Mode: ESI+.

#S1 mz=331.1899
331.1901 999 C20H27O4+ (precursor)
314.1756 73
223.2094 79
171.0808 74 C12H11O+
154.1189 80
149.0599 332 C9H9O2+
149.0099 71
147.0440 142 C9H7O2+
144.8801 72
56.0569 55
ID: Ion formula C20H27O4+; adduct and structure open. Elutes at 3.9 min.
Candidates for C20H26O4 [M+H]+, with the chance of each: C=CCOC(=O)C(CC=C)C(c1ccc(OC)cc1O)C1(C)CC1 (20%) | C=C(C)CCOC(=O)C=Cc1ccc(OC)c(OCC=C(C)C)c1 (8%) | none of these (72%)

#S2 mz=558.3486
523.3104 50 C25H47O11+ (loss of H2O + NH3)
439.4151 44
409.1990 44
347.2063 64
303.1812 58 C15H27O6+
259.1539 189 C13H23O5+
216.1307 61
215.1279 999 C11H19O4+
133.0860 190 C6H13O3+
125.0958 85 C8H13O+
103.0393 43 C4H7O3+
89.0599 351 C4H9O2+
87.0440 54 C4H7O2+
78.9412 39
ID: Likely formula C25H48O12 ([M+NH4]+, ion C25H52NO12+). Elutes at 4.0 min.
Candidates for C25H48O12 [M+NH4]+, with the chance of each: O=C(O)CCCCCCCC(=O)OCCOCCOCCOCCOCCOCCOCCOCCO (in silico) (13%) | O=C(CCCCCCCC(=O)OCCOCCOCCOCCO)OCCOCCOCCOCCO (in silico) (9%) | none of these (78%)

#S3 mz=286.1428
286.1433 545 C17H20NO3+ (precursor)
240.9105 123
220.7513 27
202.0582 60
201.0546 999 C12H9O3+ (loss of C5H11N)
171.0441 40
135.0437 184 C8H7O2+
112.0757 47 C6H10NO+
99.8871 23
84.9601 32
52.8996 21
ID: Ion formula C17H20NO3+; adduct and structure open. Elutes at 5.3 min.

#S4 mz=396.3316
379.3043 506 C20H43O6+ (loss of NH3)
243.8802 73
239.1483 288 C10H23O6+
155.0699 92 C8H11O3+
133.0860 715 C6H13O3+
99.0441 78 C5H7O2+
96.0445 95
89.0597 999 C4H9O2+
87.0791 54
85.1012 670 C6H13+
71.0858 483 C5H11+
57.0704 281 C4H9+
ID: Likely formula C20H42O6 ([M+NH4]+, ion C20H46NO6+). Class: Organooxygen compounds. Elutes at 5.9 min.
Candidates for C20H42O6 [M+NH4]+, with the chance of each: 2-[2-[2-[2-(2-decoxyethoxy)ethoxy]ethoxy]ethoxy]ethanol, CCCCCCCCCCOCCOCCOCCOCCOCCO (18%) | CCC(C)CCCCCCOCCOCCOCCOCCOCCO (8%) | CC(C)CCCC(C)CCOCCOCCOCCOCCOCCO (7%) | CCCCCCC(C)CCOCCOCCOCCOCCOCCO (5%) | CCCCC(C)CCCCOCCOCCOCCOCCOCCO (4%) | none of these (58%)

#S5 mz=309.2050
291.1951 666 C18H27O3+ (loss of H2O)
263.2014 106 C17H27O2+ (loss of CH2O2)
245.1915 104
193.1215 130 C12H17O2+
179.1073 99 C11H15O2+
171.1020 108 C9H15O3+
165.0913 999 C10H13O2+
151.0968 130 C6H15O4+
109.1010 88 C8H13+
107.0854 123 C8H11+
93.0702 106 C7H9+
89.0598 330
71.0859 120 C5H11+
67.0547 155 C5H7+
ID: Tentative composition C18H29O4+. Elutes at 6.1 min.

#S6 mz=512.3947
512.3942 554 C29H54NO6+ (precursor)
385.3830 47 C28H49+
313.2939 63
312.2894 999 C19H38NO2+
255.2322 624 C16H31O2+
123.1168 433 C9H15+
102.0911 325 C5H12NO+
90.8741 40
84.0812 39
81.0700 153 C6H9+
73.9779 37
66.0286 36
ID: Tentative composition C29H54NO6+. Elutes at 6.4 min.

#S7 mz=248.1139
221.8042 63
220.1190 346 C10H14N5O+ (loss of CO)
220.0062 66
207.0873 100 C9H11N4O2+ (loss of C2H3N)
204.0579 75
179.0927 719 C8H11N4O+ (loss of C3H3NO)
161.0821 999 C8H9N4+ (loss of C3H5NO2)
154.8925 65
137.0821 597 C6H9N4+
ID: Tentative composition C11H14N5O2+. Elutes at 11.4 min.

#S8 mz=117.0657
117.0660 596 C4H9N2O2+ (precursor)
85.0397 999 C3H5N2O+ (loss of CH4O)
76.0395 345 C2H6NO2+ (loss of C2H3N)
75.0555 213 C2H7N2O+ (loss of C2H2O)
74.0967 43
74.0797 61
72.0809 89
70.0655 368
60.0449 184 C2H6NO+ (loss of C2H3NO)
59.0607 58 C2H7N2+ (loss of C2H2O2)
56.0500 716 C3H6N+ (loss of CH3NO2)
ID: Ion formula C4H9N2O2+; adduct and structure open. Elutes at 11.7 min.

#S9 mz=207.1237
207.1242 999 C10H15N4O+ (precursor)
190.0974 629 C10H12N3O+ (loss of NH3)
189.1148 197
166.0972 357 C8H12N3O+ (loss of C2H3N)
165.1135 807 C8H13N4+ (loss of C2H2O)
149.1072 150 C9H13N2+ (loss of CH2N2O)
149.0823 192 C7H9N4+ (loss of C3H6O)
149.0710 231 C8H9N2O+ (loss of C2H6N2)
148.0868 650 C8H10N3+ (loss of C2H5NO)
124.0869 516 C6H10N3+ (loss of C4H5NO)
115.9640 248
107.0604 239 C6H7N2+
83.0604 204 C4H7N2+
58.0656 173 C3H8N+
ID: Ion formula C10H15N4O+; adduct and structure open. Elutes at 11.8 min.

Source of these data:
Organism: Homo sapiens
Mass spectrometer: Q Exactive
Preparation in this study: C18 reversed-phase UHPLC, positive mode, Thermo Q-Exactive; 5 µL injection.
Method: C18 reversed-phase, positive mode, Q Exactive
Time: 10:00
Dataset: SEED - - part 1 Jan 2018
